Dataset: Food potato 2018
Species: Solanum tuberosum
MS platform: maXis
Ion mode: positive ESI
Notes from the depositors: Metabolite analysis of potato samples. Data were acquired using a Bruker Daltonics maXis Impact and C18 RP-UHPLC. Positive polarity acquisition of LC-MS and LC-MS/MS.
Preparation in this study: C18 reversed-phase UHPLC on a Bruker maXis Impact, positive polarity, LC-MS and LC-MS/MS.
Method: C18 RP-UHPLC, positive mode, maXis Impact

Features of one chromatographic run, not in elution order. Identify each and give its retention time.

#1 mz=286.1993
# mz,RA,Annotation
95.0856,81,C7H11+ loss of C8H17NO4
107.0853,103,C8H11+ loss of C7H17NO4
109.1001,178,C8H13+ loss of C7H15NO4
123.1159,94,C9H15+ loss of C6H13NO4
125.0941,60,
133.0993,50,
135.0780,206,
135.1174,65,C10H15+ loss of C5H13NO4
137.0951,161,C9H13O+ loss of C6H15NO3
139.0751,239,C8H11O2+ loss of C7H17NO2
149.1311,331,C11H17+ loss of C4H11NO4
151.1484,260,C11H19+ loss of C4H9NO4
167.1432,157,C11H19O+ loss of C4H9NO3
191.1416,64,C13H19O+ loss of C2H9NO3
193.1548,107,
195.1371,1000,C12H19O2+ loss of C3H9NO2
196.1410,102,
269.1744,103,C15H25O4+ loss of NH3
ID: C15H28NO4+; most likely C15H24O4 as [M+NH4]+. No structure assigned. Confidence 0.98. RT = 5.88 min

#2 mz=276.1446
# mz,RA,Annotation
86.0604,598,C4H8NO+ loss of C8H14O5
86.0974,330,C5H12N+ loss of C7H10O6
97.0291,140,C5H5O2+ loss of C7H17NO4
111.0082,159,C5H3O3+ loss of C7H19NO3
112.0389,187,C5H6NO2+ loss of C7H16O4
132.1020,348,C6H14NO2+ loss of C6H8O4
139.0022,262,
143.0578,159,
145.0738,228,
146.0818,214,C6H12NO3+ loss of C6H10O3
147.0894,135,
154.0505,315,
161.0689,279,
196.0601,208,C9H10NO4+ loss of C3H12O2
212.1273,312,C11H18NO3+ loss of CH2O2 + H2O
230.1390,1000,C11H20NO4+ loss of CH2O2
258.1349,253,C12H20NO5+ loss of H2O
274.1454,132,
ID: Best ion formula, uncertain: C12H22NO6+. Class: Carboxylic acids and derivatives. Confidence 0.70. RT = 0.38 min

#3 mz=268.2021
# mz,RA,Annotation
121.0746,188,C7H9N2+ loss of C7H17NO2
123.0913,253,C7H11N2+ loss of C7H15NO2
147.0901,226,C9H11N2+ loss of C5H15NO2
148.0971,147,
159.0939,376,
161.1055,251,
163.0858,167,
176.1315,139,C11H16N2+•
177.1022,204,
181.1330,306,C10H17N2O+ loss of C4H9NO
189.1396,211,C12H17N2+ loss of C2H9NO2
201.1380,177,C13H17N2+ loss of CH9NO2
215.1545,380,C14H19N2+ loss of 2 H2O + NH3
232.1805,189,C14H22N3+ loss of 2 H2O
233.1645,1000,C14H21N2O+ loss of H2O + NH3
250.1893,156,C14H24N3O+ loss of H2O
251.1750,422,C14H23N2O2+ loss of NH3
268.2022,296,C14H26N3O2+ precursor
ID: C14H26N3O2+; most likely C14H25N3O2 as [M+H]+. No structure assigned. Confidence 0.83. RT = 1.29 min

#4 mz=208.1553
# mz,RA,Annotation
91.0544,105,C7H7+ loss of C3H11N5
107.0606,111,C6H7N2+ loss of C4H11N3
108.0680,86,
125.0708,81,
134.0834,21,
147.0910,22,
149.1070,1000,C9H13N2+ loss of CH5N3
150.1095,70,
190.1214,32,
ID: C10H18N5+; most likely C10H17N5 as [M+H]+. No structure assigned. Confidence 0.91. RT = 1.10 min

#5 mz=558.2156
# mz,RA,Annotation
104.0701,21,
111.0434,34,
147.0432,1000,C9H7O2+
148.0462,93,
182.0801,47,C9H12NO3+
213.0889,31,
222.1110,27,
230.1015,145,C10H16NO5+
231.1026,28,
248.1118,423,C10H18NO6+
249.1151,50,
266.1222,88,C10H20NO7+
293.1007,311,C15H17O6+
294.1042,51,
358.1456,22,
376.1573,22,
540.2025,29,
558.2169,31,C25H36NO13+ precursor
ID: Ion formula C25H36NO13+; adduct and structure open. Confidence 0.98. RT = 2.85 min

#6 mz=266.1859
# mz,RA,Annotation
122.0833,181,C7H10N2+•
133.0759,190,C8H9N2+ loss of C6H15NO2
145.0751,314,C9H9N2+ loss of C5H15NO2
146.0830,341,C9H10N2+•
147.0914,451,C9H11N2+ loss of C5H13NO2
148.0992,537,C9H12N2+•
159.0917,273,
161.1072,339,C10H13N2+ loss of C4H11NO2
173.1064,175,C11H13N2+ loss of C3H11NO2
187.1219,465,C12H15N2+ loss of C2H9NO2
189.1391,440,C12H17N2+ loss of C2H7NO2
201.1384,438,C13H17N2+ loss of CH7NO2
203.1545,788,C13H19N2+ loss of CH5NO2
213.1409,337,
218.1642,605,C13H20N3+ loss of CH4O2
230.1643,546,C14H20N3+ loss of 2 H2O
231.1491,1000,C14H19N2O+ loss of H2O + NH3
249.1605,286,C14H21N2O2+ loss of NH3
ID: Best ion formula, uncertain: C14H24N3O2+. Confidence 0.56. RT = 1.54 min

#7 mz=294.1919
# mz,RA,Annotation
119.0489,238,C8H7O+ loss of C6H17N5O
147.0434,706,C9H7O2+ loss of C5H17N5
147.0905,106,C9H11N2+ loss of C5H13N3O2
148.0471,108,
161.1061,82,C10H13N2+ loss of C4H11N3O2
173.1079,134,C11H13N2+ loss of C3H11N3O2
175.1224,202,C11H15N2+ loss of C3H9N3O2
187.1225,312,C12H15N2+ loss of C2H9N3O2
189.1385,594,C12H17N2+ loss of C2H7N3O2
190.1424,75,
204.1252,269,
205.1320,155,C12H17N2O+ loss of C2H7N3O
217.1329,1000,C13H17N2O+ loss of CH7N3O
218.1354,112,
229.1443,118,C13H17N4+ loss of CH7NO2
235.1437,793,C13H19N2O2+ loss of CH5N3
259.1558,86,C14H19N4O+ loss of H2O + NH3
294.1919,238,C14H24N5O2+ precursor
ID: C14H24N5O2+; most likely C14H23N5O2 as [M+H]+. No structure assigned. Confidence 0.92. RT = 1.94 min

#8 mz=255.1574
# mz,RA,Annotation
95.0854,218,C7H11+ loss of C7H12O4
107.0848,416,C8H11+ loss of C6H12O4
109.1011,766,C8H13+ loss of C6H10O4
111.0797,475,C7H11O+ loss of C7H12O3
119.0848,127,C9H11+ loss of C5H12O4
121.1003,138,C9H13+ loss of C5H10O4
123.1158,161,C9H15+ loss of C5H8O4
125.0963,391,C8H13O+ loss of C6H10O3
135.0789,326,C9H11O+ loss of C5H12O3
135.1177,134,C10H15+ loss of C4H8O4
137.0940,412,
139.0740,520,C8H11O2+ loss of C6H12O2
149.1318,1000,C11H17+ loss of C3H6O4
151.1472,602,C11H19+ loss of C3H4O4
153.0899,226,C9H13O2+ loss of C5H10O2
167.1407,587,
191.1417,197,C13H19O+ loss of CH2O2 + H2O
195.1373,706,C12H19O2+ loss of C2H4O2
ID: Ion formula C14H23O4+; adduct and structure open. Confidence 1.00. RT = 5.01 min

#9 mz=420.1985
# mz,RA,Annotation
83.0501,20,
93.0690,22,
119.0482,1000,C8H7O+
120.0515,107,
121.0636,20,
129.0529,69,
137.0572,61,
265.1043,99,
283.1172,145,C14H19O6+ loss of C8H11NO
284.1176,24,
ID: C22H30NO7+; most likely C22H26O7 as [M+NH4]+. No structure assigned. Class: Benzene and substituted derivatives. Confidence 0.96. RT = 5.08 min

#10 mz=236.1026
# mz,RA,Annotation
80.0502,170,C5H6N+ loss of C6H8N2O3
107.0599,795,C6H7N2+ loss of C5H7NO3
109.0762,157,C6H9N2+ loss of C5H5NO3
114.0549,115,C5H8NO2+ loss of C6H6N2O
123.0888,86,
125.0707,833,C6H9N2O+ loss of C5H5NO2
135.0908,99,C8H11N2+ loss of C3H3NO3
145.0770,122,
147.0907,88,C9H11N2+ loss of C2H3NO3
148.0758,125,C9H10NO+ loss of C2H4N2O2
149.1055,92,
161.1080,79,C10H13N2+ loss of CHNO3
162.1024,640,C9H12N3+ loss of C2H2O3
163.1039,123,
173.1083,81,
190.0975,1000,C10H12N3O+ loss of CH2O2
191.0819,88,C10H11N2O2+ loss of CH3NO
236.1033,441,C11H14N3O3+ precursor
ID: C11H14N3O3+; most likely C11H13N3O3 as [M+H]+. No structure assigned. Confidence 0.86. RT = 1.01 min

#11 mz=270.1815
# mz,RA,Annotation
121.0764,121,C7H9N2+ loss of C6H15NO3
133.0757,182,C8H9N2+ loss of C5H15NO3
134.0846,113,C8H10N2+•
135.0908,149,C8H11N2+ loss of C5H13NO3
147.0918,278,C9H11N2+ loss of C4H13NO3
161.1076,119,C10H13N2+ loss of C3H11NO3
162.1146,210,C10H14N2+•
163.1231,248,C10H15N2+ loss of C3H9NO3
175.0861,134,C10H11N2O+ loss of C3H13NO2
175.1234,285,C11H15N2+ loss of C2H9NO3
177.1019,102,C10H13N2O+ loss of C3H11NO2
189.1387,140,C12H17N2+ loss of CH7NO3
192.0657,104,
193.0980,107,C10H13N2O2+ loss of C3H11NO
217.1337,250,C13H17N2O+ loss of 2 H2O + NH3
235.1441,258,C13H19N2O2+ loss of H2O + NH3
253.1548,1000,C13H21N2O3+ loss of NH3
254.1564,97,
ID: Best ion formula, uncertain: C13H24N3O3+. Confidence 0.51. RT = 0.44 min

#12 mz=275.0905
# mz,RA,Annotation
83.0496,260,C5H7O+ loss of C10H8O4
98.9766,73,
107.0487,592,C7H7O+ loss of C8H8O4
119.0480,340,C8H7O+ loss of C7H8O4
121.0291,64,C7H5O2+ loss of C8H10O3
123.0432,150,C7H7O2+ loss of C8H8O3
131.0482,70,C9H7O+ loss of C6H8O4
145.0629,72,
147.0432,1000,C9H7O2+ loss of C6H8O3
148.0455,95,
151.0379,142,C8H7O3+ loss of C7H8O2
159.0784,68,
167.0865,63,
169.0502,174,C8H9O4+ loss of C7H6O
173.0592,278,C11H9O2+ loss of C4H6O3
185.0119,68,
187.0743,161,C12H11O2+ loss of C3H4O3
203.0216,62,
ID: Ion formula C15H15O5+; adduct and structure open. Confidence 0.99. RT = 2.90 min

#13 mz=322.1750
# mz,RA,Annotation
98.0598,319,C5H8NO+
134.0940,158,
144.0794,206,C10H10N+ loss of C6H14N2O4
145.0262,249,
146.0967,994,C10H12N+ loss of C6H12N2O4
147.0920,133,C9H11N2+ loss of C7H13NO4
148.1102,133,
163.0461,203,
174.0912,1000,C11H12NO+ loss of C5H12N2O3
175.0915,200,
176.1068,142,C11H14NO+ loss of C5H10N2O3
177.0546,383,C10H9O3+ loss of C6H15N3O
191.1172,216,C11H15N2O+ loss of C5H9NO3
219.1129,180,C12H15N2O2+ loss of C4H9NO2
259.1449,183,C15H19N2O2+ loss of CH5NO2
277.1522,132,C15H21N2O3+ loss of CH3NO
305.1479,455,C16H21N2O4+ loss of NH3
322.1774,262,C16H24N3O4+ precursor
ID: C16H24N3O4+; most likely C16H23N3O4 as [M+H]+. No structure assigned. Confidence 0.74. RT = 2.49 min

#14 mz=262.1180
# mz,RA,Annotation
123.0443,120,C7H7O2+ loss of C6H9N3O
131.0624,76,
134.0668,124,
135.0440,95,C8H7O2+ loss of C5H9N3O
145.0274,173,C9H5O2+ loss of C4H11N3O
149.0615,98,
159.0836,74,
163.0412,129,
175.0858,71,C10H11N2O+ loss of C3H5NO2
177.0509,109,
199.0821,72,
202.0968,1000,C11H12N3O+ loss of C2H4O2
220.1062,376,C11H14N3O2+ loss of C2H2O
221.1111,94,
222.1110,97,
226.0978,106,C13H12N3O+ loss of 2 H2O
244.1090,292,C13H14N3O2+ loss of H2O
262.1143,362,
ID: Formula C13H15N3O3 ([M+H]+), rings plus double bonds: 8. No structure assigned. RT = 2.17 min

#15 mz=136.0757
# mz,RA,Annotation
65.0398,76,
80.0498,28,
91.0548,1000,C7H7+ loss of CH3NO
92.0581,110,
93.0568,27,
94.0418,39,
103.0542,96,
105.0432,29,
107.0491,595,C7H7O+ loss of CH3N
108.0523,77,
109.0757,41,
117.0559,71,
119.0479,134,C8H7O+ loss of NH3
119.0710,33,
120.0451,28,
121.0752,68,
122.0828,125,
134.0603,40,
ID: Ion formula C8H10NO+; adduct and structure open. Possibly formed in the source. Confidence 1.00. RT = 0.33 min

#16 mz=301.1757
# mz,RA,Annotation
87.0450,49,C4H7O2+
123.0917,145,C7H11N2+ loss of C7H14O5
137.1073,282,C8H13N2+ loss of C6H12O5
149.1072,53,C9H13N2+ loss of C5H12O5
151.1227,92,C9H15N2+ loss of C5H10O5
167.1178,78,C9H15N2O+ loss of C5H10O4
177.1023,68,
179.1183,149,C10H15N2O+ loss of C4H10O4
197.1291,105,C10H17N2O2+ loss of C4H8O3
209.1285,82,C11H17N2O2+ loss of C3H8O3
215.1384,61,C10H19N2O3+ loss of C4H6O2
223.1438,285,C12H19N2O2+ loss of C2H6O3
239.1394,59,C12H19N2O3+ loss of C2H6O2
253.1550,109,C13H21N2O3+ loss of CH4O2
265.1563,72,
283.1656,222,C14H23N2O4+ loss of H2O
299.1603,86,
301.1759,1000,C14H25N2O5+ precursor
ID: C14H25N2O5+ fits the precursor and fragments; [M+H]+ of C14H24N2O5. Structure not assigned. RT = 0.46 min

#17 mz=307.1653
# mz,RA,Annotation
117.0312,44,
128.1071,122,C7H14NO+ loss of C9H9NO3
135.0431,169,C8H7O2+ loss of C8H16N2O2
145.0283,138,C9H5O2+ loss of C7H18N2O2
147.0908,32,
149.1085,31,
163.0393,1000,C9H7O3+ loss of C7H16N2O
164.0402,68,
177.1006,51,C10H13N2O+ loss of C6H10O3
189.0986,25,
234.1097,29,
235.1471,29,
236.1015,28,
250.1207,26,
251.0974,30,
287.1410,25,
305.1512,98,
307.1659,117,C16H23N2O4+ precursor
ID: C16H23N2O4+; most likely C16H22N2O4 as [M+H]+. No structure assigned. Class: Cinnamic acids and derivatives. Confidence 0.96. RT = 1.10 min.
Structure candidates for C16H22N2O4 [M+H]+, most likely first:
- 0.16 CCC(=O)NCCCCNC(=O)C=Cc1ccc(O)c(O)c1 (in silico)
- 0.05 CC(=O)NCCCCCNC(=O)C=Cc1ccc(O)c(O)c1 (in silico)
- 0.79 other

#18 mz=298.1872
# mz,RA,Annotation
133.0753,101,C8H9N2+ loss of C5H15N3O3
148.1001,96,
149.1073,1000,C9H13N2+ loss of C4H11N3O3
150.1107,85,
161.1075,179,C10H13N2+ loss of C3H11N3O3
175.0868,80,C10H11N2O+ loss of C3H13N3O2
175.1235,149,C11H15N2+ loss of C2H9N3O3
177.1029,78,C10H13N2O+ loss of C3H11N3O2
191.1194,142,
193.0969,90,C10H13N2O2+ loss of C3H11N3O
203.1181,411,C12H15N2O+ loss of CH9N3O2
208.1557,188,C10H18N5+ loss of C3H6O3
221.1284,354,C12H17N2O2+ loss of CH7N3O
239.1392,810,C12H19N2O3+ loss of CH5N3
240.1423,94,
246.1245,134,
281.1597,97,C13H21N4O3+ loss of NH3
298.1861,257,C13H24N5O3+ precursor
ID: Best ion formula, uncertain: C13H24N5O3+. Confidence 0.51. RT = 0.48 min

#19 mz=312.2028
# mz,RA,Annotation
147.0918,55,C9H11N2+ loss of C5H15N3O3
162.1149,119,C10H14N2+•
163.1227,610,C10H15N2+ loss of C4H11N3O3
164.1257,59,
175.1232,185,C11H15N2+ loss of C3H11N3O3
189.1394,94,C12H17N2+ loss of C2H9N3O3
205.1342,128,C12H17N2O+ loss of C2H9N3O2
217.1336,320,C13H17N2O+ loss of CH9N3O2
218.1336,70,
222.1713,161,C11H20N5+ loss of C3H6O3
235.1437,314,C13H19N2O2+ loss of CH7N3O
253.1545,1000,C13H21N2O3+ loss of CH5N3
254.1576,105,
260.1392,171,
277.1666,55,C14H21N4O2+ loss of H2O + NH3
278.1503,92,
295.1761,120,C14H23N4O3+ loss of NH3
312.2032,336,C14H26N5O3+ precursor
ID: Best ion formula, uncertain: C14H26N5O3+. Confidence 0.59. RT = 0.79 min

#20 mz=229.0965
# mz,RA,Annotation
143.0728,67,
144.0765,43,
156.0790,41,
157.0887,44,
158.0945,83,
172.0907,38,
183.0918,1000,C12H11N2+ loss of CH2O2
184.0935,174,
185.1058,210,C12H13N2+ loss of CO2
186.1095,51,
211.0856,294,C13H11N2O+ loss of H2O
212.0876,73,
229.0965,488,C13H13N2O2+ precursor
ID: C13H13N2O2+; most likely C13H12N2O2 as [M+H]+. No structure assigned. Confidence 0.97. RT = 1.46 min

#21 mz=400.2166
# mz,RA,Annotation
73.0291,210,C3H5O2+
81.0334,68,C5H5O+
85.0283,544,C4H5O2+
97.0279,503,C5H5O2+
103.0398,68,C4H7O3+
109.0267,132,
115.0383,542,C5H7O3+
127.0378,543,C6H7O3+
133.0490,505,C5H9O4+
145.0489,1000,C6H9O4+
146.0565,66,
163.0588,308,C6H11O5+
192.0998,66,
211.0691,84,
241.0701,107,
253.1270,71,C10H21O7+ loss of C6H13NO3
384.1763,64,
398.2097,113,
ID: C16H34NO10+; most likely C16H30O10 as [M+NH4]+. No structure assigned. Class: Fatty Acyls. Confidence 0.95. RT = 2.76 min.
Structure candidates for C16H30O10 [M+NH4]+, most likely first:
- 0.13 CC(C)CCOC1OC(COC2OCC(O)C(O)C2O)C(O)C(O)C1O
- 0.07 CCCCCOC1OC(COC2OCC(O)C(O)C2O)C(O)C(O)C1O (in silico)
- 0.80 other

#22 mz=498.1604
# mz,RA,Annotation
139.0388,1000,C7H7O3+
140.0426,91,
151.0378,110,C8H7O3+
153.0167,41,C7H5O4+
165.0535,43,C9H9O3+
167.0328,97,C8H7O4+
168.0668,42,
169.0491,90,C8H9O4+
180.0651,145,C9H10NO3+
198.0757,215,C9H12NO4+
240.0866,41,C11H14NO5+
291.0860,178,C15H15O6+
301.0723,49,
318.0977,253,C16H16NO6+ loss of C6H12O6
319.0842,128,C9H19O12+ loss of C13H9N
336.1068,328,C16H18NO7+ loss of C6H10O5
337.1104,76,
498.1572,44,C22H28NO12+ precursor
ID: C22H28NO12+; most likely C22H27NO12 as [M+H]+. No structure assigned. Class: Flavonoids. Confidence 0.91. RT = 1.32 min
